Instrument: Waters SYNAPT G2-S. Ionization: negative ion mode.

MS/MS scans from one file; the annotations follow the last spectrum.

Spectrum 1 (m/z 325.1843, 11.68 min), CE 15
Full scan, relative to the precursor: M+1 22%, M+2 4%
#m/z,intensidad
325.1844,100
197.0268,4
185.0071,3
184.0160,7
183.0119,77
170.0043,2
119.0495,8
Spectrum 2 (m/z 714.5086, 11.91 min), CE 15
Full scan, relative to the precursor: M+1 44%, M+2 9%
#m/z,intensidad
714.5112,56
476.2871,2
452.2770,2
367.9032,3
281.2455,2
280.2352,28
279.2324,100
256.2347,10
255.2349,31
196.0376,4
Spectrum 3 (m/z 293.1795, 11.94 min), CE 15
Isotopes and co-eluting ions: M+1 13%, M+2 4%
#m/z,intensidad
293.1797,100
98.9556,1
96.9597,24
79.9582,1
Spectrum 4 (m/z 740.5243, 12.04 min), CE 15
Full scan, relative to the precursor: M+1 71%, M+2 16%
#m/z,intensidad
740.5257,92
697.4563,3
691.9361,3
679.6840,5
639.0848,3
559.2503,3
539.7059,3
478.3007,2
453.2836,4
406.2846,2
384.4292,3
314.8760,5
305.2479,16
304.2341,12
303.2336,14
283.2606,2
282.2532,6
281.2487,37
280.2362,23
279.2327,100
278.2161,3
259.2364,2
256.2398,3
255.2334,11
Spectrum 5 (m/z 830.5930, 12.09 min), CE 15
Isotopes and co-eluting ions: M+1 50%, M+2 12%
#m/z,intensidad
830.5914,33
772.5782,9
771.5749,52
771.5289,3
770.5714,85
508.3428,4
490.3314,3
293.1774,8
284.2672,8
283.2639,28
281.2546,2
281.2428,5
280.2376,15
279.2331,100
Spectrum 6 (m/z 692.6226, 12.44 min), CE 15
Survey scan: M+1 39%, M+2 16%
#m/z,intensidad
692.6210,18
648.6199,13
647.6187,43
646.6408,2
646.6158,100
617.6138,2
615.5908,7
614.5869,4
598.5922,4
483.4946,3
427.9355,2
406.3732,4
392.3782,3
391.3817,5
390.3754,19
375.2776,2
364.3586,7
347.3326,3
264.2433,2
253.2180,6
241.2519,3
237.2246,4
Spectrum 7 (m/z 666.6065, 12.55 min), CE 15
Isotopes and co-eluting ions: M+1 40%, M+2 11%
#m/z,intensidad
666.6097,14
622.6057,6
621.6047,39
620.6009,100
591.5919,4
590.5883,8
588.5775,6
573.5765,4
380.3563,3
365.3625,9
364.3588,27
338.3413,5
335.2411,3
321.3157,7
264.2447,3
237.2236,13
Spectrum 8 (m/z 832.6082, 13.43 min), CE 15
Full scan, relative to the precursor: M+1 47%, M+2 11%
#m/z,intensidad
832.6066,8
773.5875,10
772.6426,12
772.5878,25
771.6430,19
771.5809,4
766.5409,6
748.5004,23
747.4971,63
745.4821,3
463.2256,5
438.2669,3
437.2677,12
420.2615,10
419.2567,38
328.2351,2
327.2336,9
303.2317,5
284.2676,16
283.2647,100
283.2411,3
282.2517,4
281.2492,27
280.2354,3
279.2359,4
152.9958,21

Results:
1 (325.1843): The ion is C18H29O3S-. Class: Benzene and substituted derivatives.
Annotated peaks: 325.1844 precursor; 183.0119 C8H7O3S-; 119.0495 C8H7O-
2 (714.5086): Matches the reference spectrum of PE 34:2: C39H74NO8P, ion [M-H]-. Compound class: phosphatidylethanolamine.
Annotated peaks: 714.5112 precursor; 452.2770 C21H43NO7P-; 279.2324 C18H31O2-; 196.0376 C5H11NO5P-
3 (293.1795): Ion C14H29O4S-, likely [M-H]- of C14H30O4S; structure open. Class: Organic sulfuric acids and derivatives.
Annotated peaks: 293.1797 precursor; 96.9597 HO4S-
Chance of each structure for C14H30O4S [M-H]-: sodium-tetradecyl-sulfate, CCCCC(CC)CCC(CC(C)C)OS(=O)(=O)O (0.35); Myristyl sulfate, CCCCCCCCCCCCCCOS(=O)(=O)O (0.10); tetradecan-3-yl hydrogen sulfate, CCCCCCCCCCCC(CC)OS(=O)(=O)O (0.06); 7-methyltridecyl hydrogen sulfate, CCCCCCC(C)CCCCCCOS(=O)(=O)O (0.04); 12-methyltridecyl hydrogen sulfate, CC(C)CCCCCCCCCCCOS(=O)(=O)O (0.04); none of these (0.41)
4 (740.5243): Ion C41H75NO8P-, likely [M-H]- of C41H76NO8P; structure open. Class: Glycerophospholipids.
Annotated peaks: 740.5257 precursor; 305.2479 C20H33O2-; 303.2336 C20H31O2-; 281.2487 C18H33O2-; 279.2327 C18H31O2-; 255.2334 C16H31O2-
5 (830.5930): Level 3: PC 18:0_18:2 | C44H84NO8P | [M+HCOO]-.
Annotated peaks: 830.5914 precursor; 770.5714 C43H81NO8P- (C2H4O2 lost); 508.3428 C25H51NO7P-; 283.2639 C18H35O2-; 279.2331 C18H31O2-
6 (692.6226): The ion is C43H82NO5-. Class: Sphingolipids.
Annotated peaks: 692.6210 precursor; 646.6158 C42H80NO3- (CH2O2 lost); 614.5869 C41H76NO2- (C2H6O3 lost); 598.5922 C41H76NO- (C2H6O4 lost); 390.3754 C26H48NO-; 364.3586 C24H46NO-; 253.2180 C16H29O2-
7 (666.6065): The ion is C41H80NO5-. Class: Sphingolipids.
Annotated peaks: 666.6097 precursor; 620.6009 C40H78NO3- (CH2O2 lost); 590.5883 C39H76NO2- (C2H4O3 lost); 364.3588 C24H46NO-; 321.3157 C22H41O-
8 (832.6082): [M+HCOO]- of PC 18:0_18:1, C44H86NO8P (rule-based lipid annotation).
Annotated peaks: 832.6066 precursor; 772.5878 C43H83NO8P- (C2H4O2 lost); 766.5409 C43H77NO8P- (C2H10O2 lost); 437.2677 C21H42O7P-; 419.2567 C21H40O6P-; 327.2336 C22H31O2-; 283.2647 C18H35O2-; 281.2492 C18H33O2-; 152.9958 C3H6O5P-
